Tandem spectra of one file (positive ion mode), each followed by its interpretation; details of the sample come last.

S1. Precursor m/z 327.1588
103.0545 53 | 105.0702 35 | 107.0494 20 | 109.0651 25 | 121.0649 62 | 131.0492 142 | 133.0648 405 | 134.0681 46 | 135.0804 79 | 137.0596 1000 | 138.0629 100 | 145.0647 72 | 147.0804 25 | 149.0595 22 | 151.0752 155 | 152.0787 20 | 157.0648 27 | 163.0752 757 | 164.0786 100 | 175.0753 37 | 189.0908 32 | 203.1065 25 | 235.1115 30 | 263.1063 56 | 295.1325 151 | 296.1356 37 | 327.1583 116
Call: Ion formula C20H23O4+; adduct and structure open. (p = 1.00). Retention 158 s.
Fragment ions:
  103.0545 = C8H7+
  121.0649 = C8H9O+
  131.0492 = C9H7O+
  133.0648 = C9H9O+
  137.0596 = C8H9O2+
  145.0647 = C10H9O+
  151.0752 = C9H11O2+
  163.0752 = C10H11O2+
  263.1063 = C18H15O2+ (loss of C2H8O2)
  295.1325 = C19H19O3+ (loss of CH4O)
  327.1583 = C20H23O4+ (precursor)

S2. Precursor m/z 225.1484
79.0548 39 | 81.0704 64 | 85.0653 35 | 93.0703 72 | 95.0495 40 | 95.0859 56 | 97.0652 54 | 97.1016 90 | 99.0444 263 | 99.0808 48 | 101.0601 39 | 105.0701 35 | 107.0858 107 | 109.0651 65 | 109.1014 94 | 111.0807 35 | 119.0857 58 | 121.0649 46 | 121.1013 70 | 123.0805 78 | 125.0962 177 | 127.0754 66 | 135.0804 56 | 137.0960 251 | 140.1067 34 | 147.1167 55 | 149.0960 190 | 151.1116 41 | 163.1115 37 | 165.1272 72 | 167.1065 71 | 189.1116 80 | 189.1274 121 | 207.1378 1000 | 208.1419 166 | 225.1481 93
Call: Ion formula C13H21O3+; adduct and structure open. (p = 1.00). Retention 163 s.
Fragment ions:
  81.0704 = C6H9+
  93.0703 = C7H9+
  95.0859 = C7H11+
  97.0652 = C6H9O+
  97.1016 = C7H13+
  99.0444 = C5H7O2+
  99.0808 = C6H11O+
  107.0858 = C8H11+
  109.0651 = C7H9O+
  109.1014 = C8H13+
  119.0857 = C9H11+
  121.0649 = C8H9O+
  127.0754 = C7H11O2+ (loss of C6H10O)
  137.0960 = C9H13O+ (loss of C4H8O2)
  147.1167 = C11H15+ (loss of C2H6O3)
  149.0960 = C10H13O+ (loss of C3H8O2)
  151.1116 = C10H15O+ (loss of C3H6O2)
  165.1272 = C11H17O+ (loss of C2H4O2)
  167.1065 = C10H15O2+ (loss of C3H6O)
  189.1274 = C13H17O+ (loss of 2 H2O)
  207.1378 = C13H19O2+ (loss of H2O)
  225.1481 = C13H21O3+ (precursor)

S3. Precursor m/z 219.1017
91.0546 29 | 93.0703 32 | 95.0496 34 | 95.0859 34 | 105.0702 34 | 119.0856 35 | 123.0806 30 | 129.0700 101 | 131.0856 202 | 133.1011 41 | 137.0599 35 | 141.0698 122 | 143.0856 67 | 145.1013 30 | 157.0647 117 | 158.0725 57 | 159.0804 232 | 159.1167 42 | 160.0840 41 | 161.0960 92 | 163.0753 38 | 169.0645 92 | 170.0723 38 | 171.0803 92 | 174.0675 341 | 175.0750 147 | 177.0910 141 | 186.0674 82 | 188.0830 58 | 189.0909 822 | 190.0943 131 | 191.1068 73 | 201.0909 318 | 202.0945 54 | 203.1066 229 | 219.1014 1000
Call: Ion formula C13H15O3+; adduct and structure open. (p = 1.00). Retention 157 s.
Fragment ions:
  95.0496 = C6H7O+
  95.0859 = C7H11+
  105.0702 = C8H9+
  119.0856 = C9H11+
  129.0700 = C10H9+ (loss of C3H6O3)
  131.0856 = C10H11+ (loss of C3H4O3)
  133.1011 = C10H13+ (loss of C3H2O3)
  137.0599 = C8H9O2+ (loss of C5H6O)
  141.0698 = C11H9+ (loss of C2H6O3)
  143.0856 = C11H11+ (loss of C2H4O3)
  157.0647 = C11H9O+ (loss of C2H6O2)
  159.0804 = C11H11O+ (loss of C2H4O2)
  161.0960 = C11H13O+ (loss of C2H2O2)
  163.0753 = C10H11O2+ (loss of C3H4O)
  169.0645 = C12H9O+ (loss of CH6O2)
  171.0803 = C12H11O+ (loss of CH4O2)
  174.0675 = C11H10O2+•
  175.0750 = C11H11O2+ (loss of C2H4O)
  177.0910 = C11H13O2+ (loss of C2H2O)
  186.0674 = C12H10O2+•
  189.0909 = C12H13O2+ (loss of CH2O)
  191.1068 = C12H15O2+ (loss of CO)
  201.0909 = C13H13O2+ (loss of H2O)
  219.1014 = C13H15O3+ (precursor)

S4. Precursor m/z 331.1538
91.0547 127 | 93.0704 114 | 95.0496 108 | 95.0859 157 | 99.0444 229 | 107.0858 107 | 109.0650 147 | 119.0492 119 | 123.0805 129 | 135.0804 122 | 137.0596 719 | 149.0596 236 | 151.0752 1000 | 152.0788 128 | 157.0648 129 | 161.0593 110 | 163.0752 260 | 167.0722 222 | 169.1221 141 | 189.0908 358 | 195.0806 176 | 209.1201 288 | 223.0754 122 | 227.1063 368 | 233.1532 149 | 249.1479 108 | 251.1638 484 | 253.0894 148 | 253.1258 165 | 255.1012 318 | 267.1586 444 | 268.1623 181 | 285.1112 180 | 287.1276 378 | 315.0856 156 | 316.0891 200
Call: Ion formula C19H23O5+; adduct and structure open. (p = 0.99). Retention 166 s.
Fragment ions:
  91.0547 = C7H7+
  93.0704 = C7H9+
  95.0496 = C6H7O+
  95.0859 = C7H11+
  99.0444 = C5H7O2+
  107.0858 = C8H11+
  109.0650 = C7H9O+
  119.0492 = C8H7O+
  137.0596 = C8H9O2+
  149.0596 = C9H9O2+
  151.0752 = C9H11O2+
  157.0648 = C11H9O+
  161.0593 = C10H9O2+
  163.0752 = C10H11O2+
  169.1221 = C10H17O2+
  189.0908 = C12H13O2+
  195.0806 = C14H11O+
  227.1063 = C15H15O2+
  233.1532 = C15H21O2+ (loss of C4H2O3)
  249.1479 = C15H21O3+ (loss of C4H2O2)
  255.1012 = C16H15O3+ (loss of C3H8O2)
  285.1112 = C17H17O4+ (loss of C2H6O)
  287.1276 = C17H19O4+ (loss of C2H4O)

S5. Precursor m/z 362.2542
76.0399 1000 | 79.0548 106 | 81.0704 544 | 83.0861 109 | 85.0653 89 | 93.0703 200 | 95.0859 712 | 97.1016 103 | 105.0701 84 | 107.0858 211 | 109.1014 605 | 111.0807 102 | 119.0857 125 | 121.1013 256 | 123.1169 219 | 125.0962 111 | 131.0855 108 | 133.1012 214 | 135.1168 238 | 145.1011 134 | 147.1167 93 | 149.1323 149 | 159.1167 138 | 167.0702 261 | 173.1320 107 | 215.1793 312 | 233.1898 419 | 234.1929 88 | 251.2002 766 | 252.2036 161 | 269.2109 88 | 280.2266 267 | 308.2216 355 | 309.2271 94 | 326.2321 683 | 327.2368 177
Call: Likely formula C18H35NO6 ([M+H]+, ion C18H36NO6+). Likely class: Carboxylic acids and derivatives. (p = 0.98). Retention 167 s.
Chance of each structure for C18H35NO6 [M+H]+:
  O=C(O)CNC(=O)CCCCCCCC(O)C(O)CCCCCCO (in silico): 0.16
  something else: 0.84
Fragment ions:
  76.0399 = C2H6NO2+
  79.0548 = C6H7+
  81.0704 = C6H9+
  83.0861 = C6H11+
  85.0653 = C5H9O+
  93.0703 = C7H9+
  95.0859 = C7H11+
  97.1016 = C7H13+
  105.0701 = C8H9+
  107.0858 = C8H11+
  109.1014 = C8H13+
  111.0807 = C7H11O+
  119.0857 = C9H11+
  123.1169 = C9H15+
  131.0855 = C10H11+
  133.1012 = C10H13+
  135.1168 = C10H15+
  145.1011 = C11H13+
  147.1167 = C11H15+
  149.1323 = C11H17+
  159.1167 = C12H15+
  167.0702 = C9H11O3+
  173.1320 = C13H17+
  215.1793 = C16H23+
  233.1898 = C16H25O+
  251.2002 = C16H27O2+
  269.2109 = C16H29O3+ (loss of C2H7NO3)
  280.2266 = C17H30NO2+ (loss of CH6O4)
  308.2216 = C18H30NO3+ (loss of 3 H2O)
  326.2321 = C18H32NO4+ (loss of 2 H2O)

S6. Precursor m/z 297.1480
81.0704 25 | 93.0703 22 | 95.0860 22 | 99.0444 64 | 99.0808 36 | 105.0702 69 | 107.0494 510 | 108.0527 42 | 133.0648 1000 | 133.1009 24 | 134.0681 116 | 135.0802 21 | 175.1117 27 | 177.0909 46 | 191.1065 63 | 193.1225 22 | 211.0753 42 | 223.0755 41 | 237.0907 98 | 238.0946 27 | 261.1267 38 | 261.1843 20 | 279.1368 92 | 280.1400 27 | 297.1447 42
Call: Ion formula C19H21O3+; adduct and structure open. (p = 1.00). Retention 175 s.
Fragment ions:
  99.0444 = C5H7O2+
  105.0702 = C8H9+
  107.0494 = C7H7O+
  133.0648 = C9H9O+
  177.0909 = C11H13O2+
  191.1065 = C12H15O2+
  211.0753 = C14H11O2+ (loss of C5H10O)
  223.0755 = C15H11O2+ (loss of C4H10O)
  237.0907 = C16H13O2+ (loss of C3H8O)
  279.1368 = C19H19O2+ (loss of H2O)

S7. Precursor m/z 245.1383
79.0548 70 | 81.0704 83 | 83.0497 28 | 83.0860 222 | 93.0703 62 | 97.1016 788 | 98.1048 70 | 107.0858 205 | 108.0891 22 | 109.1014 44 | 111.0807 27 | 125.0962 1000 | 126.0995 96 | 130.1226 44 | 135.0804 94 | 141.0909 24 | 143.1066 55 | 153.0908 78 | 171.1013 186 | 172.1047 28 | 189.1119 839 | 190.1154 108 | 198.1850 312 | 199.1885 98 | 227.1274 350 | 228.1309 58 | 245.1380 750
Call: Ion formula C12H21O5+; adduct and structure open. (p = 0.99). Retention 161 s.
Fragment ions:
  79.0548 = C6H7+
  81.0704 = C6H9+
  83.0860 = C6H11+
  93.0703 = C7H9+
  97.1016 = C7H13+
  107.0858 = C8H11+
  109.1014 = C8H13+
  143.1066 = C8H15O2+
  153.0908 = C9H13O2+ (loss of C3H8O3)
  171.1013 = C9H15O3+ (loss of C3H6O2)
  189.1119 = C9H17O4+ (loss of C3H4O)
  227.1274 = C12H19O4+ (loss of H2O)
  245.1380 = C12H21O5+ (precursor)

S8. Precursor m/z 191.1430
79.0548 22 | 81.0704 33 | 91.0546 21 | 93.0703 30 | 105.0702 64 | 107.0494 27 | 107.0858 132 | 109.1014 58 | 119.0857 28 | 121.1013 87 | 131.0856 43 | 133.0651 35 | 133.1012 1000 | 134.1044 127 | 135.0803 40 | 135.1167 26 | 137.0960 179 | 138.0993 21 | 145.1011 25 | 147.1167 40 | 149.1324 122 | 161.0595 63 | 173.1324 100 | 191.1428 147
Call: Ion formula C13H19O+; adduct and structure open. (p = 1.00). Retention 159 s.
Fragment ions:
  105.0702 = C8H9+ (loss of C5H10O)
  107.0858 = C8H11+ (loss of C5H8O)
  109.1014 = C8H13+ (loss of C5H6O)
  131.0856 = C10H11+ (loss of C3H8O)
  133.1012 = C10H13+ (loss of C3H6O)
  137.0960 = C9H13O+ (loss of C4H6)
  147.1167 = C11H15+ (loss of C2H4O)
  149.1324 = C11H17+ (loss of C2H2O)
  173.1324 = C13H17+ (loss of H2O)
  191.1428 = C13H19O+ (precursor)

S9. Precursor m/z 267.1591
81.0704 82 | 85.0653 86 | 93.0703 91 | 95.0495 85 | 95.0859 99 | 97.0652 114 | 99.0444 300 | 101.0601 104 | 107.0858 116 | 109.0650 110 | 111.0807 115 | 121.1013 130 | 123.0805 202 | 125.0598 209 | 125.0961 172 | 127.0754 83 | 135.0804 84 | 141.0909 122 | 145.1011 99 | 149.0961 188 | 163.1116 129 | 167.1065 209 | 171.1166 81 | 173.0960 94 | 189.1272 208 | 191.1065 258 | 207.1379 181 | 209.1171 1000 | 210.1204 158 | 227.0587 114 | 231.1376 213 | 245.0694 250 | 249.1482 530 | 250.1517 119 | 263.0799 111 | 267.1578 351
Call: Ion formula C15H23O4+; adduct and structure open. (p = 1.00). Retention 170 s.
Fragment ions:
  81.0704 = C6H9+
  85.0653 = C5H9O+
  93.0703 = C7H9+
  95.0495 = C6H7O+
  95.0859 = C7H11+
  97.0652 = C6H9O+
  99.0444 = C5H7O2+
  101.0601 = C5H9O2+
  107.0858 = C8H11+
  109.0650 = C7H9O+
  111.0807 = C7H11O+
  125.0598 = C7H9O2+
  127.0754 = C7H11O2+
  141.0909 = C8H13O2+
  145.1011 = C11H13+
  149.0961 = C10H13O+
  163.1116 = C11H15O+
  167.1065 = C10H15O2+
  171.1166 = C13H15+ (loss of C2H8O4)
  173.0960 = C12H13O+ (loss of C3H10O3)
  189.1272 = C13H17O+ (loss of C2H6O3)
  191.1065 = C12H15O2+ (loss of C3H8O2)
  207.1379 = C13H19O2+ (loss of C2H4O2)
  209.1171 = C12H17O3+ (loss of C3H6O)
  231.1376 = C15H19O2+ (loss of 2 H2O)
  249.1482 = C15H21O3+ (loss of H2O)
  267.1578 = C15H23O4+ (precursor)

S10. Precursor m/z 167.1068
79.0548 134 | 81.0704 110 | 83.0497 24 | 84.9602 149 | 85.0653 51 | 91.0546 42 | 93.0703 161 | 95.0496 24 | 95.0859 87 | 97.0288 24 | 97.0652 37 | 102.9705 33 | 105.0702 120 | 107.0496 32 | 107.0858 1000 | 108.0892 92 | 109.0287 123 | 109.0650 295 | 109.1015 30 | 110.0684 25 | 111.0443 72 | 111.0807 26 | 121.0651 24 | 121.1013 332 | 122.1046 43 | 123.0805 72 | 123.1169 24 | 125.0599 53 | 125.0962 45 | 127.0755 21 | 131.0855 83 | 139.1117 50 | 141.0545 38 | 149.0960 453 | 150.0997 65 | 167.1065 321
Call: Ion formula C10H15O2+; adduct and structure open. (p = 1.00) May be an in-source fragment of S9. Retention 174 s.
Fragment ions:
  79.0548 = C6H7+ (loss of C4H8O2)
  81.0704 = C6H9+ (loss of C4H6O2)
  85.0653 = C5H9O+ (loss of C5H6O)
  91.0546 = C7H7+ (loss of C3H8O2)
  93.0703 = C7H9+ (loss of C3H6O2)
  95.0859 = C7H11+ (loss of C3H4O2)
  105.0702 = C8H9+ (loss of C2H6O2)
  107.0858 = C8H11+ (loss of C2H4O2)
  109.0287 = C6H5O2+ (loss of C4H10)
  109.0650 = C7H9O+ (loss of C3H6O)
  111.0443 = C6H7O2+ (loss of C4H8)
  125.0599 = C7H9O2+ (loss of C3H6)
  131.0855 = C10H11+ (loss of 2 H2O)
  139.1117 = C9H15O+ (loss of CO)
  149.0960 = C10H13O+ (loss of H2O)
  167.1065 = C10H15O2+ (precursor)

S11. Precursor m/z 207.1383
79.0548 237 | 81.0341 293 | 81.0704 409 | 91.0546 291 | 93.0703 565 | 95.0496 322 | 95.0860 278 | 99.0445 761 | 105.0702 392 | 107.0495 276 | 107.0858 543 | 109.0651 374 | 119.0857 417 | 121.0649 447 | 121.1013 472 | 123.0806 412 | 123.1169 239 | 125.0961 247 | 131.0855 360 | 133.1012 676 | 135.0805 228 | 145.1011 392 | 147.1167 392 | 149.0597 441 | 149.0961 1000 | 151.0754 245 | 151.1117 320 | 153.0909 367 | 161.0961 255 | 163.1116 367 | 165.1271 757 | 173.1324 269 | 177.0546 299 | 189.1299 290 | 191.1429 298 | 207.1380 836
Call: Ion formula C13H19O2+; adduct and structure open. (p = 0.99) Possibly an in-source product of S9. Retention 172 s.
Fragment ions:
  79.0548 = C6H7+
  81.0341 = C5H5O+
  81.0704 = C6H9+
  91.0546 = C7H7+
  93.0703 = C7H9+
  95.0496 = C6H7O+
  95.0860 = C7H11+
  99.0445 = C5H7O2+
  105.0702 = C8H9+
  107.0495 = C7H7O+
  107.0858 = C8H11+
  109.0651 = C7H9O+ (loss of C6H10O)
  119.0857 = C9H11+ (loss of C4H8O2)
  121.0649 = C8H9O+ (loss of C5H10O)
  123.1169 = C9H15+ (loss of C4H4O2)
  131.0855 = C10H11+ (loss of C3H8O2)
  133.1012 = C10H13+ (loss of C3H6O2)
  145.1011 = C11H13+ (loss of C2H6O2)
  147.1167 = C11H15+ (loss of C2H4O2)
  149.0597 = C9H9O2+ (loss of C4H10)
  149.0961 = C10H13O+ (loss of C3H6O)
  151.0754 = C9H11O2+ (loss of C4H8)
  151.1117 = C10H15O+ (loss of C3H4O)
  153.0909 = C9H13O2+ (loss of C4H6)
  161.0961 = C11H13O+ (loss of C2H6O)
  163.1116 = C11H15O+ (loss of C2H4O)
  165.1271 = C11H17O+ (loss of C2H2O)
  207.1380 = C13H19O2+ (precursor)

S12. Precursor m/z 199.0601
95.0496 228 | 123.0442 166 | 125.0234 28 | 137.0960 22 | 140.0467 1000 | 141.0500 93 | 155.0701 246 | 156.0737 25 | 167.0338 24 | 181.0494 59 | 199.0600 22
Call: Syringic acid, C9H10O5, [M+H]+, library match (level 2). SMILES COc1cc(C(=O)O)cc(OC)c1O. Class: Benzene and substituted derivatives. Retention 157 s.
Fragment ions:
  95.0496 = C6H7O+
  123.0442 = C7H7O2+ (loss of C2H4O3)
  125.0234 = C6H5O3+ (loss of C3H6O2)
  140.0467 = C7H8O3+•
  155.0701 = C8H11O3+ (loss of CO2)
  167.0338 = C8H7O4+ (loss of CH4O)
  181.0494 = C9H9O4+ (loss of H2O)
  199.0600 = C9H11O5+ (precursor)

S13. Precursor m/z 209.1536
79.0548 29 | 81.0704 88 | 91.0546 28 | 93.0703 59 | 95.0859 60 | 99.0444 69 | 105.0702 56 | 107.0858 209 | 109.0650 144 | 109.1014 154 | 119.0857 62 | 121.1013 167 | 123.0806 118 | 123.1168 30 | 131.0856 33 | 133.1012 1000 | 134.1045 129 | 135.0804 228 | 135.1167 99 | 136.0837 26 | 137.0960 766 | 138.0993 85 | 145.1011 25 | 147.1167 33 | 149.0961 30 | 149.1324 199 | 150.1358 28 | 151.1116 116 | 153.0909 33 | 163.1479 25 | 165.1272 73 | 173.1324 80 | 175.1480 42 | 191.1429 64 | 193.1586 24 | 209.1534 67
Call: Ion formula C13H21O2+; adduct and structure open. (p = 1.00). Retention 158 s.
Fragment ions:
  81.0704 = C6H9+
  93.0703 = C7H9+
  95.0859 = C7H11+
  99.0444 = C5H7O2+
  105.0702 = C8H9+
  107.0858 = C8H11+
  109.0650 = C7H9O+
  109.1014 = C8H13+
  119.0857 = C9H11+ (loss of C4H10O2)
  133.1012 = C10H13+ (loss of C3H8O2)
  135.1167 = C10H15+ (loss of C3H6O2)
  137.0960 = C9H13O+ (loss of C4H8O)
  149.1324 = C11H17+ (loss of C2H4O2)
  151.1116 = C10H15O+ (loss of C3H6O)
  165.1272 = C11H17O+ (loss of C2H4O)
  173.1324 = C13H17+ (loss of 2 H2O)
  191.1429 = C13H19O+ (loss of H2O)
  209.1534 = C13H21O2+ (precursor)

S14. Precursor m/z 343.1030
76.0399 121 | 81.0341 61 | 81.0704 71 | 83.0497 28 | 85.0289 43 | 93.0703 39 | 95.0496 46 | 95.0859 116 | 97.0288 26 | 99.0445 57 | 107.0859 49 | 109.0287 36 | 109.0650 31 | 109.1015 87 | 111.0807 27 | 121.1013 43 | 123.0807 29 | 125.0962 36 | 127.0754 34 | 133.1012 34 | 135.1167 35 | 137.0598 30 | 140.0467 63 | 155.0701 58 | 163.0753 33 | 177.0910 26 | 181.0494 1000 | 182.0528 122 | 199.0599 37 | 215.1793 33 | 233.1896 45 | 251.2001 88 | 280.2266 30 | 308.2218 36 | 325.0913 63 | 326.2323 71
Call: Ion formula C15H19O9+; adduct and structure open. (p = 0.93). Retention 172 s.
Fragment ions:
  81.0341 = C5H5O+
  81.0704 = C6H9+
  85.0289 = C4H5O2+
  95.0496 = C6H7O+
  95.0859 = C7H11+
  99.0445 = C5H7O2+
  107.0859 = C8H11+
  109.1015 = C8H13+
  155.0701 = C8H11O3+
  181.0494 = C9H9O4+
  325.0913 = C15H17O8+ (loss of H2O)

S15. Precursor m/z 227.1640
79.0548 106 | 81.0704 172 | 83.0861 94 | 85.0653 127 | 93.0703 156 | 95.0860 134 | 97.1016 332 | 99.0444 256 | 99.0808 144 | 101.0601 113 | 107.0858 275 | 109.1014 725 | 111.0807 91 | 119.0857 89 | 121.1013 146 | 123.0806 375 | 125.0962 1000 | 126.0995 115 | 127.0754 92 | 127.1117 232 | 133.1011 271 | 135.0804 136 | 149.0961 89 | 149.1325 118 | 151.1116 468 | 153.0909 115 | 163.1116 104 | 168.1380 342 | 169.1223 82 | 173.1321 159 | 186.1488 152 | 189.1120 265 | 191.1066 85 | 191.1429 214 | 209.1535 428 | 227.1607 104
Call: Ion formula C13H23O3+; adduct and structure open. (p = 1.00). Retention 159 s.
Fragment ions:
  79.0548 = C6H7+
  81.0704 = C6H9+
  83.0861 = C6H11+
  85.0653 = C5H9O+
  93.0703 = C7H9+
  95.0860 = C7H11+
  97.1016 = C7H13+
  99.0444 = C5H7O2+
  99.0808 = C6H11O+
  101.0601 = C5H9O2+
  107.0858 = C8H11+
  109.1014 = C8H13+
  111.0807 = C7H11O+
  119.0857 = C9H11+
  127.0754 = C7H11O2+
  127.1117 = C8H15O+
  133.1011 = C10H13+ (loss of C3H10O3)
  149.0961 = C10H13O+ (loss of C3H10O2)
  149.1325 = C11H17+ (loss of C2H6O3)
  151.1116 = C10H15O+ (loss of C3H8O2)
  153.0909 = C9H13O2+ (loss of C4H10O)
  163.1116 = C11H15O+ (loss of C2H8O2)
  169.1223 = C10H17O2+ (loss of C3H6O)
  173.1321 = C13H17+ (loss of 3 H2O)
  191.1429 = C13H19O+ (loss of 2 H2O)
  209.1535 = C13H21O2+ (loss of H2O)

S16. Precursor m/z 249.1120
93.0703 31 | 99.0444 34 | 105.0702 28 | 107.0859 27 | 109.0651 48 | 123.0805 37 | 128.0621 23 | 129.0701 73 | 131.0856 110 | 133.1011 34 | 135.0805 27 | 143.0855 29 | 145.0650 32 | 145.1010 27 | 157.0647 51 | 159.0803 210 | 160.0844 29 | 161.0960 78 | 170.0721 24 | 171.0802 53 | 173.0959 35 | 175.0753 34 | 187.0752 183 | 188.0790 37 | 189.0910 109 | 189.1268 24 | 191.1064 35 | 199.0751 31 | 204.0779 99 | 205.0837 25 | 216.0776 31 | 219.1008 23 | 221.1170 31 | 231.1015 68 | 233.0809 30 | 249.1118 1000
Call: Ion formula C14H17O4+; adduct and structure open. (p = 1.00). Retention 154 s.
Fragment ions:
  93.0703 = C7H9+
  99.0444 = C5H7O2+
  105.0702 = C8H9+
  107.0859 = C8H11+
  109.0651 = C7H9O+
  128.0621 = C10H8+•
  129.0701 = C10H9+
  131.0856 = C10H11+
  133.1011 = C10H13+
  143.0855 = C11H11+
  145.0650 = C10H9O+
  145.1010 = C11H13+
  157.0647 = C11H9O+ (loss of C3H8O3)
  159.0803 = C11H11O+ (loss of C3H6O3)
  161.0960 = C11H13O+ (loss of C3H4O3)
  170.0721 = C12H10O+•
  171.0802 = C12H11O+ (loss of C2H6O3)
  173.0959 = C12H13O+ (loss of C2H4O3)
  175.0753 = C11H11O2+ (loss of C3H6O2)
  187.0752 = C12H11O2+ (loss of C2H6O2)
  189.0910 = C12H13O2+ (loss of C2H4O2)
  191.1064 = C12H15O2+ (loss of C2H2O2)
  199.0751 = C13H11O2+ (loss of CH6O2)
  204.0779 = C12H12O3+•
  216.0776 = C13H12O3+•
  219.1008 = C13H15O3+ (loss of CH2O)
  221.1170 = C13H17O3+ (loss of CO)
  231.1015 = C14H15O3+ (loss of H2O)
  233.0809 = C13H13O4+ (loss of CH4)
  249.1118 = C14H17O4+ (precursor)

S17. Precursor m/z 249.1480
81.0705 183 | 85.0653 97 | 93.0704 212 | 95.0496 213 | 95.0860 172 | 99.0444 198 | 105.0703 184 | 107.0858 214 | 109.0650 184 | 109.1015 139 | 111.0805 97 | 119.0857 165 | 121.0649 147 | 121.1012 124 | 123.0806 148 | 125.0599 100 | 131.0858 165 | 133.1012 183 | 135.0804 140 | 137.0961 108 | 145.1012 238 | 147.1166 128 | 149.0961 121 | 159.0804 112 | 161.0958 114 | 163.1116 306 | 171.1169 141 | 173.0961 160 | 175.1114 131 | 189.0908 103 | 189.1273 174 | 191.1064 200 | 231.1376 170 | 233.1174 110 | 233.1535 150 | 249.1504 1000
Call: Level 3: C15H20O3 | [M+H]+ | Eremofortin B or isomer | C=C(C)C1CC2(C)C(=CC1=O)C1OC1C(O)C2C The isomer CC(C)=C1CC2(C)C(=CC1=O)C1OC1C(O)C2C fits about as well. Compound class: Oxepanes. Retention 172 s.
Fragment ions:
  81.0705 = C6H9+
  93.0704 = C7H9+
  95.0496 = C6H7O+
  95.0860 = C7H11+
  105.0703 = C8H9+
  107.0858 = C8H11+
  109.0650 = C7H9O+
  119.0857 = C9H11+
  121.0649 = C8H9O+
  131.0858 = C10H11+
  133.1012 = C10H13+
  137.0961 = C9H13O+
  145.1012 = C11H13+
  147.1166 = C11H15+
  149.0961 = C10H13O+
  159.0804 = C11H11O+ (loss of C4H10O2)
  161.0958 = C11H13O+ (loss of C4H8O2)
  163.1116 = C11H15O+ (loss of C4H6O2)
  173.0961 = C12H13O+ (loss of C3H8O2)
  175.1114 = C12H15O+ (loss of C3H6O2)
  189.1273 = C13H17O+ (loss of C2H4O2)
  191.1064 = C12H15O2+ (loss of C3H6O)
  249.1504 = C15H21O3+ (precursor)

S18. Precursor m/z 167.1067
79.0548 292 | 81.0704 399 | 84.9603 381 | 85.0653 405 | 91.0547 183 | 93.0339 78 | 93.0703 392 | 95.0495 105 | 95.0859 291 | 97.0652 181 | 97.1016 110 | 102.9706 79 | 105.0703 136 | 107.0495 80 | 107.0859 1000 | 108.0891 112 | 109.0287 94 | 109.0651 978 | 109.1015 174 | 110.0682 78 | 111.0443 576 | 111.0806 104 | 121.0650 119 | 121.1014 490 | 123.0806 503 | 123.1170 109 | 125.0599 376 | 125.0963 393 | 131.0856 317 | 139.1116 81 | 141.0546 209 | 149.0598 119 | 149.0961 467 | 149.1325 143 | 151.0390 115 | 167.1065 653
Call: Ion formula C10H15O2+; adduct and structure open. (p = 1.00). Retention 156 s.
Fragment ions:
  79.0548 = C6H7+ (loss of C4H8O2)
  81.0704 = C6H9+ (loss of C4H6O2)
  85.0653 = C5H9O+ (loss of C5H6O)
  91.0547 = C7H7+ (loss of C3H8O2)
  93.0339 = C6H5O+ (loss of C4H10O)
  93.0703 = C7H9+ (loss of C3H6O2)
  95.0495 = C6H7O+ (loss of C4H8O)
  95.0859 = C7H11+ (loss of C3H4O2)
  97.0652 = C6H9O+ (loss of C4H6O)
  97.1016 = C7H13+ (loss of C3H2O2)
  105.0703 = C8H9+ (loss of C2H6O2)
  107.0495 = C7H7O+ (loss of C3H8O)
  107.0859 = C8H11+ (loss of C2H4O2)
  109.0287 = C6H5O2+ (loss of C4H10)
  109.0651 = C7H9O+ (loss of C3H6O)
  109.1015 = C8H13+ (loss of C2H2O2)
  111.0443 = C6H7O2+ (loss of C4H8)
  111.0806 = C7H11O+ (loss of C3H4O)
  121.0650 = C8H9O+ (loss of C2H6O)
  123.1170 = C9H15+ (loss of CO2)
  125.0599 = C7H9O2+ (loss of C3H6)
  131.0856 = C10H11+ (loss of 2 H2O)
  139.1116 = C9H15O+ (loss of CO)
  149.0961 = C10H13O+ (loss of H2O)
  167.1065 = C10H15O2+ (precursor)

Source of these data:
Listed for the study as a whole: Homo sapiens, environmental samples
MS platform: Orbitrap (Q-Exactive)
Preparation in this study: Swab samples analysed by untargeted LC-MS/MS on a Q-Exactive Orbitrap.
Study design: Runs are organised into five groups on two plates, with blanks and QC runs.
Material: swab
Accession: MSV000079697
